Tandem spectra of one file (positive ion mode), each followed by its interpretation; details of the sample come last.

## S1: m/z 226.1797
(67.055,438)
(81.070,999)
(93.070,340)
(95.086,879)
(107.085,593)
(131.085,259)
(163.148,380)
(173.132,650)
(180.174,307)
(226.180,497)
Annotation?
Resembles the [M+H-H2O]+ spectrum of Brassylic acid (O=C(O)CCCCCCCCCCCC(=O)O, m/z 227.1642); the precursor differs by +HN -O. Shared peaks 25, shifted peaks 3. That gives C13H24NO2+. The link is tentative. It comes off at 1132 s.
Peaks:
- 81.070 = C6H9+
- 93.070 = C7H9+
- 95.086 = C7H11+
- 107.085 = C8H11+
- 131.085 = C10H11+
- 163.148 = C12H19+
- 173.132 = C13H17+
- 180.174 = C12H22N+
- 226.180 = C13H24NO2+ precursor

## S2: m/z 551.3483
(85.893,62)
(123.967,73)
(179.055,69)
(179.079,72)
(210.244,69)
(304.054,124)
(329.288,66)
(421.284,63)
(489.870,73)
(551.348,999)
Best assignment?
No confident match or formula. It comes off at 1104 s.

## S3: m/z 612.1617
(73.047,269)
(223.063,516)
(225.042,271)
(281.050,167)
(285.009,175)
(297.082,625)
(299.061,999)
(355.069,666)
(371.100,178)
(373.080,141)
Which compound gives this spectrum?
Unassigned. It comes off at 1263 s.

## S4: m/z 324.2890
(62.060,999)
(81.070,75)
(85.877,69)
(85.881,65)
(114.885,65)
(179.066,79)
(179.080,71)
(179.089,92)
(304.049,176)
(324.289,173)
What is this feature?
Level 3: NAE 18:2 | C20H37NO2 | [M+H]+. Double-bond position and branching are not determined. It comes off at 1016 s.
Peaks:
- 62.060 = C2H8NO+
- 81.070 = C6H9+
- 324.289 = C20H38NO2+ precursor

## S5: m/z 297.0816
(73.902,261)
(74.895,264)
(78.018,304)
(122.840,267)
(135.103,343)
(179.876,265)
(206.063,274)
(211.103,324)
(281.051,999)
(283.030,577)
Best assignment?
Unknown. It comes off at 1246 s.

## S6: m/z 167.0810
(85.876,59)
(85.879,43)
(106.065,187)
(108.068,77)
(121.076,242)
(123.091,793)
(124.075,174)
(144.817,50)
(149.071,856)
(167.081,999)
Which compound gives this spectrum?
C8H11N2O2+; most likely C8H10N2O2 as [M+H]+. No structure assigned. (p = 0.94). It comes off at 1287 s.
Peaks:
- 106.065 = C7H8N+
- 121.076 = C7H9N2+
- 123.091 = C7H11N2+
- 124.075 = C7H10NO+
- 149.071 = C8H9N2O+
- 167.081 = C8H11N2O2+ precursor

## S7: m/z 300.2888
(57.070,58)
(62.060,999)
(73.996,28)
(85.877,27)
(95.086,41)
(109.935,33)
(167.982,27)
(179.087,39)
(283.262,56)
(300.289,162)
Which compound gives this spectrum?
Fragments are those of a N-acylethanolamine. Mass fits NAE 16:0, C18H37NO2, as [M+H]+. The spectrum gives chain length, not branching or attachment site. It comes off at 1036 s.
Peaks:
- 57.070 = C4H9+
- 62.060 = C2H8NO+
- 95.086 = C7H11+
- 283.262 = C18H35O2+
- 300.289 = C18H38NO2+ precursor

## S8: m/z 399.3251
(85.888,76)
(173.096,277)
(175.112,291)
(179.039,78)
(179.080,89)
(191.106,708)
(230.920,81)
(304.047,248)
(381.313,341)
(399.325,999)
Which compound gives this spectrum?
Composition C27H43O2+; not identified further. (p = 0.96). It comes off at 1149 s.
Chance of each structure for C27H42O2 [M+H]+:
- 15% CC1=C(C=CC2=CCCC3(C)C2CCC3C(C)CCCC(C)C)CC(O)CC1=O
- 6% CC(C)CCCC(C)C1CCC2C3=C(CCC21C)C1(C)CCC(=O)C2OC21CC3
- 79% something else
Peaks:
- 173.096 = C12H13O+
- 175.112 = C12H15O+
- 191.106 = C12H15O2+
- 381.313 = C27H41O+
- 399.325 = C27H43O2+ precursor

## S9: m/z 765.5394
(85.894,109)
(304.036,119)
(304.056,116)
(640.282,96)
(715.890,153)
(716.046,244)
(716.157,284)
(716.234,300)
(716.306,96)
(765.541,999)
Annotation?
Not annotated. It comes off at 1383 s.

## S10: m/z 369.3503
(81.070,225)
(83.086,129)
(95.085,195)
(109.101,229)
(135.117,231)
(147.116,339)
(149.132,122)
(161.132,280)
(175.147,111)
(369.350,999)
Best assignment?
Composition C27H45+; not identified further. Likely class: Steroids and steroid derivatives. (p = 1.00). It comes off at 1382 s.
Peaks:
- 81.070 = C6H9+
- 83.086 = C6H11+
- 95.085 = C7H11+
- 109.101 = C8H13+
- 135.117 = C10H15+
- 147.116 = C11H15+
- 149.132 = C11H17+
- 161.132 = C12H17+
- 175.147 = C13H19+
- 369.350 = C27H45+ precursor

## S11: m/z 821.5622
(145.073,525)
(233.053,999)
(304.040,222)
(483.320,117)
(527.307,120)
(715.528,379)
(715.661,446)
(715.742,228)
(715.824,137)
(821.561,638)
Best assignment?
No confident match or formula. It comes off at 1286 s.

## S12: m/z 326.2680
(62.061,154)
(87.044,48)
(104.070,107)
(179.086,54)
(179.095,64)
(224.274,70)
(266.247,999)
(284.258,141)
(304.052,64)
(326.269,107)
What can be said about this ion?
Composition C19H36NO3+; not identified further. (p = 0.95). It comes off at 1014 s.
Peaks:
- 62.061 = C2H8NO+
- 87.044 = C4H7O2+
- 104.070 = C4H10NO2+
- 266.247 = C17H32NO+
- 284.258 = C17H34NO2+
- 326.269 = C19H36NO3+ precursor

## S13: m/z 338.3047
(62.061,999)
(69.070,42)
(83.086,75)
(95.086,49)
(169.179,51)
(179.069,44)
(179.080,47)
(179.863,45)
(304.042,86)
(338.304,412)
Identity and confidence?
Level 3: NAE 19:2 | C21H39NO2 | [M+H]+. The chain is known only by its carbons and double bonds. It comes off at 1095 s.
Peaks:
- 62.061 = C2H8NO+
- 69.070 = C5H9+
- 83.086 = C6H11+
- 95.086 = C7H11+
- 338.304 = C21H40NO2+ precursor

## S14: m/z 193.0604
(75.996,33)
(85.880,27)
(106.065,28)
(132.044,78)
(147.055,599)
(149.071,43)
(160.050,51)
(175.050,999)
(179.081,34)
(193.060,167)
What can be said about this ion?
C9H9N2O3+; most likely C9H8N2O3 as [M+H]+. No structure assigned. (p = 0.91). It comes off at 1244 s.
Peaks:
- 132.044 = C8H6NO+
- 147.055 = C8H7N2O+
- 149.071 = C8H9N2O+
- 175.050 = C9H7N2O2+
- 193.060 = C9H9N2O3+ precursor

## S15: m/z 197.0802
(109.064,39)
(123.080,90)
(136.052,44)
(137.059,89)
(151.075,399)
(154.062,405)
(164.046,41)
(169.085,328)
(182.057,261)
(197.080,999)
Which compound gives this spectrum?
C10H13O4+; most likely C10H12O4 as [M+H]+. No structure assigned. (p = 0.98). It comes off at 1341 s.
Chance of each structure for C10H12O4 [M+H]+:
- 7% 2,6-dimethoxy-3,5-dimethylcyclohexa-2,5-diene-1,4-dione, COC1=C(C)C(=O)C(C)=C(OC)C1=O
- 5% Aurantiogliocladin, COC1=C(OC)C(=O)C(C)=C(C)C1=O
- 4% 4,5-dimethoxy-3,6-dimethylcyclohexa-3,5-diene-1,2-dione, COC1=C(C)C(=O)C(=O)C(C)=C1OC
- 84% something else
Peaks:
- 109.064 = C7H9O+
- 123.080 = C8H11O+
- 136.052 = C8H8O2+•
- 137.059 = C8H9O2+
- 151.075 = C9H11O2+
- 154.062 = C8H10O3+•
- 164.046 = C9H8O3+•
- 169.085 = C9H13O3+
- 182.057 = C9H10O4+•
- 197.080 = C10H13O4+ precursor

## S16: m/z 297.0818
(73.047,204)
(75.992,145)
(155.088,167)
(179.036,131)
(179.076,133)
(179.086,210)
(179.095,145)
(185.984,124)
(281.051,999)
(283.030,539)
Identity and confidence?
No confident match or formula. It comes off at 1137 s.

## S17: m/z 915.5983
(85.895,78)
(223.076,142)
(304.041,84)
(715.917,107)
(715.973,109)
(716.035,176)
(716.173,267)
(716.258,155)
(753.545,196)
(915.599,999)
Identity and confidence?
Unknown. It comes off at 1354 s.

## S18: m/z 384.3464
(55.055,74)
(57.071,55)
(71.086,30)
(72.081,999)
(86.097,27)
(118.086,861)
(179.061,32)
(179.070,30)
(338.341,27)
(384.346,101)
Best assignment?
Composition C23H46NO3+; not identified further. Likely class: Carboxylic acids and derivatives. (p = 1.00). It comes off at 1178 s.
Chance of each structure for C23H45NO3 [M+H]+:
- 7% 2-(octadecanoylamino)pentanoic acid, CCCCCCCCCCCCCCCCCC(=O)NC(CCC)C(=O)O
- 4% N-Stearoyl valine, CCCCCCCCCCCCCCCCCC(=O)NC(C(=O)O)C(C)C
- 89% something else
Peaks:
- 55.055 = C4H7+
- 57.071 = C4H9+
- 72.081 = C4H10N+
- 118.086 = C5H12NO2+
- 384.346 = C23H46NO3+ precursor

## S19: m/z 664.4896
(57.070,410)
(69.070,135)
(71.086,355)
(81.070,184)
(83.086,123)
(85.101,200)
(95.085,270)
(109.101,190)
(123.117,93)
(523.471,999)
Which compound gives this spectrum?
phosphatidylethanolamine; PE 30:0; C35H70NO8P; [M+H]+. Only the total of carbons and double bonds is known. It comes off at 1184 s.
Peaks:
- 57.070 = C4H9+
- 69.070 = C5H9+
- 71.086 = C5H11+
- 81.070 = C6H9+
- 83.086 = C6H11+
- 85.101 = C6H13+
- 95.085 = C7H11+
- 109.101 = C8H13+
- 123.117 = C9H15+
- 523.471 = C33H63O4+

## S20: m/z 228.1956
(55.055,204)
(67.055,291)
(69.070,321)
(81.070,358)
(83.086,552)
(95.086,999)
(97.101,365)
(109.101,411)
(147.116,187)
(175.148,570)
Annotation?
Composition C13H26NO2+; not identified further. (p = 1.00). It comes off at 1075 s.
Peaks:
- 55.055 = C4H7+
- 67.055 = C5H7+
- 69.070 = C5H9+
- 81.070 = C6H9+
- 83.086 = C6H11+
- 95.086 = C7H11+
- 97.101 = C7H13+
- 109.101 = C8H13+
- 147.116 = C11H15+
- 175.148 = C13H19+

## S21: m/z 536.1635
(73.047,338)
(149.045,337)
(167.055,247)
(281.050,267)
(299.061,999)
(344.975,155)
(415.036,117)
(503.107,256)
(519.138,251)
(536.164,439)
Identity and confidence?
No annotation. It comes off at 1324 s.

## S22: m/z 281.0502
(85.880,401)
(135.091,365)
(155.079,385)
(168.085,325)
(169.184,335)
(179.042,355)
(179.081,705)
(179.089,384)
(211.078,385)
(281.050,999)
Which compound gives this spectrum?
Unknown. It comes off at 1263 s.

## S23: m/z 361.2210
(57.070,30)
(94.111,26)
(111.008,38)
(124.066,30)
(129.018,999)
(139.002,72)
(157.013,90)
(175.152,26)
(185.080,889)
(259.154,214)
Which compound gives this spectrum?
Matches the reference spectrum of Tributyl citrate. Formula C18H32O7, ion [M+H]+, structure CCCCOC(=O)CC(O)(CC(=O)OCCCC)C(=O)OCCCC. Regioisomers cannot be ruled out by MS2. It comes off at 1020 s.
Peaks:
- 111.008 = C5H3O3+
- 129.018 = C5H5O4+
- 157.013 = C6H5O5+
- 185.080 = C9H13O4+
- 259.154 = C13H23O5+

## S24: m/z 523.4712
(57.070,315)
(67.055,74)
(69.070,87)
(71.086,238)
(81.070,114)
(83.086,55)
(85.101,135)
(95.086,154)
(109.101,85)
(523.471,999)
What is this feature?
C33H63O4+; most likely C33H64O5 as [M+H-H2O]+. No structure assigned. Likely class: Glycerolipids. (p = 0.94). It comes off at 1187 s.
Peaks:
- 57.070 = C4H9+
- 67.055 = C5H7+
- 69.070 = C5H9+
- 71.086 = C5H11+
- 81.070 = C6H9+
- 83.086 = C6H11+
- 85.101 = C6H13+
- 95.086 = C7H11+
- 109.101 = C8H13+
- 523.471 = C33H63O4+ precursor

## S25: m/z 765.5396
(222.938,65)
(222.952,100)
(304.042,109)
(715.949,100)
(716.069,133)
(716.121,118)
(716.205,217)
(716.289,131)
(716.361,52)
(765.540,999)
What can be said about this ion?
No confident match or formula. It comes off at 1379 s.

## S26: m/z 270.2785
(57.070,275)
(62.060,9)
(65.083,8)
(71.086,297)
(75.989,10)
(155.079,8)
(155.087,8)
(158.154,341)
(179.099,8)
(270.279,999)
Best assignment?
C17H36NO+; most likely C17H35NO as [M+H]+. No structure assigned. (p = 0.97). It comes off at 1091 s.
Chance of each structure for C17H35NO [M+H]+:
- 28% N,N-bis(2-ethylhexyl)formamide, CCCCC(CC)CN(C=O)CC(CC)CCCC
- 6% N,N-dioctylformamide, CCCCCCCCN(C=O)CCCCCCCC
- 4% N-octylnonanamide, CCCCCCCCNC(=O)CCCCCCCC
- 62% something else
Peaks:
- 57.070 = C4H9+
- 71.086 = C5H11+
- 158.154 = C9H20NO+
- 270.279 = C17H36NO+ precursor

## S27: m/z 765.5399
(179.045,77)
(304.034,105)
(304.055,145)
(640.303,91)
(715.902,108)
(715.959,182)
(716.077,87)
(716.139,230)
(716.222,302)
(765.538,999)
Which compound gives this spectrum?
Unassigned. It comes off at 1386 s.

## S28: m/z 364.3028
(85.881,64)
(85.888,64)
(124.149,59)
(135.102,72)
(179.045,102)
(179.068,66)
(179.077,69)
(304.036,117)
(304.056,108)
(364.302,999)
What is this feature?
Unassigned. It comes off at 1077 s.

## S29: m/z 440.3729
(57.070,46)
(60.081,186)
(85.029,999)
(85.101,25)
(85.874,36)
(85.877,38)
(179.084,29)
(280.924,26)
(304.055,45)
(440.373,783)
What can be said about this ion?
Composition C26H50NO4+; not identified further. Likely class: Fatty Acyls. (p = 1.00). It comes off at 1046 s.
Peaks:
- 57.070 = C4H9+
- 60.081 = C3H10N+
- 85.029 = C4H5O2+
- 440.373 = C26H50NO4+ precursor

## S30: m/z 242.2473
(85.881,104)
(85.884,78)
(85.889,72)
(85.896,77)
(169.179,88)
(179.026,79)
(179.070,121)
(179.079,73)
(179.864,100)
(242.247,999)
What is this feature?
No confident match or formula. It comes off at 1118 s.

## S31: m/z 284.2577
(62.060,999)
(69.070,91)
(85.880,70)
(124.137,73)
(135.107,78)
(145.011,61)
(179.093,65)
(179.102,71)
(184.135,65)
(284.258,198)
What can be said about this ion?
Level 3: NAE 15:1 | C17H33NO2 | [M+H]+. The chain is known only by its carbons and double bonds. It comes off at 1015 s.
Peaks:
- 62.060 = C2H8NO+
- 69.070 = C5H9+
- 284.258 = C17H34NO2+ precursor

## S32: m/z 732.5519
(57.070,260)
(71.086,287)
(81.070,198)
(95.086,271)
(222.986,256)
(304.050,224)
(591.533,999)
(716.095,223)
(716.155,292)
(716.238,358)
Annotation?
phosphatidylethanolamine; PE 35:1; C40H78NO8P; [M+H]+. Sum composition; the individual chains are not resolved. It comes off at 1198 s.
Peaks:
- 57.070 = C4H9+
- 71.086 = C5H11+
- 81.070 = C6H9+
- 95.086 = C7H11+
- 591.533 = C38H71O4+

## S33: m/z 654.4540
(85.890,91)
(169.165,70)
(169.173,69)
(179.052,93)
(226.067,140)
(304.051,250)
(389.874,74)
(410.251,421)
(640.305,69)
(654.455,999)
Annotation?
Not annotated. It comes off at 1179 s.

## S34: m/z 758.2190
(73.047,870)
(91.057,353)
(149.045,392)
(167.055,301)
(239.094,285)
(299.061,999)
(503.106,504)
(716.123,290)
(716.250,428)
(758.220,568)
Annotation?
No confident match or formula. It comes off at 1258 s.

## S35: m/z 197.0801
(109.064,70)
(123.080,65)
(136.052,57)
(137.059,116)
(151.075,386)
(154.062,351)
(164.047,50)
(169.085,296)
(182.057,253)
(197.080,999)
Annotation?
C10H13O4+; most likely C10H12O4 as [M+H]+. No structure assigned. (p = 0.95). It comes off at 1380 s.
Chance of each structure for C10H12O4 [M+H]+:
- 7% 2,6-dimethoxy-3,5-dimethylcyclohexa-2,5-diene-1,4-dione, COC1=C(C)C(=O)C(C)=C(OC)C1=O
- 5% Aurantiogliocladin, COC1=C(OC)C(=O)C(C)=C(C)C1=O
- 4% 4,5-dimethoxy-3,6-dimethylcyclohexa-3,5-diene-1,2-dione, COC1=C(C)C(=O)C(=O)C(C)=C1OC
- 84% something else
Peaks:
- 109.064 = C7H9O+
- 123.080 = C8H11O+
- 136.052 = C8H8O2+•
- 137.059 = C8H9O2+
- 151.075 = C9H11O2+
- 154.062 = C8H10O3+•
- 164.047 = C9H8O3+•
- 169.085 = C9H13O3+
- 182.057 = C9H10O4+•
- 197.080 = C10H13O4+ precursor

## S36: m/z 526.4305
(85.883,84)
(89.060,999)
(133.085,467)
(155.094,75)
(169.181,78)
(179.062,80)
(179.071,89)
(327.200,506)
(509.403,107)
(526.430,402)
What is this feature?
C27H60NO8+; most likely C27H56O8 as [M+NH4]+. No structure assigned. Likely class: Organooxygen compounds. (p = 0.94). It comes off at 1053 s.
Chance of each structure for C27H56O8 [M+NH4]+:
- 19% CCCCCCCCCCCCCOCCOCCOCCOCCOCCOCCOCCO
- 10% CCCCCCCCCCCC(C)OCCOCCOCCOCCOCCOCCOCCO (in silico)
- 71% something else
Peaks:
- 509.403 = C27H57O8+
- 526.430 = C27H60NO8+ precursor

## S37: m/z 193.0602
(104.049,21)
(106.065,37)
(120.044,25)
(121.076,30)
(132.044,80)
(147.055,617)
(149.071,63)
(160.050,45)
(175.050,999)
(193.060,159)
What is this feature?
C9H9N2O3+; most likely C9H8N2O3 as [M+H]+. No structure assigned. (p = 0.94). It comes off at 1286 s.
Peaks:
- 132.044 = C8H6NO+
- 147.055 = C8H7N2O+
- 149.071 = C8H9N2O+
- 175.050 = C9H7N2O2+
- 193.060 = C9H9N2O3+ precursor

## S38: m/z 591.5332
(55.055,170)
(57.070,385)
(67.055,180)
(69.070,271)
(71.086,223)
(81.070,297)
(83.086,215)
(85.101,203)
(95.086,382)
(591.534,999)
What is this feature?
C38H71O4+; most likely C38H72O5 as [M+H-H2O]+. No structure assigned. (p = 0.91). It comes off at 1190 s.
Peaks:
- 55.055 = C4H7+
- 57.070 = C4H9+
- 67.055 = C5H7+
- 69.070 = C5H9+
- 71.086 = C5H11+
- 81.070 = C6H9+
- 83.086 = C6H11+
- 85.101 = C6H13+
- 95.086 = C7H11+
- 591.534 = C38H71O4+ precursor

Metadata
Study design: Untargeted comparative metabolomics of C. elegans wild type and hacl-1 alpha-oxidation mutants, including citronellic acid supplementation and cyclopropane-lipid-deficient bacterial diet. These runs are pooled samples used for MS/MS acquisition.
Run type: pooled QC
Method: positive ionization, MS/MS, C18 HPLC-HRMS
Study: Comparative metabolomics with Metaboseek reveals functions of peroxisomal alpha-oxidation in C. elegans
Tags: metabolomics, C. elegans, alpha-oxidation, beta-oxidation, peroxisome, comparative
Repository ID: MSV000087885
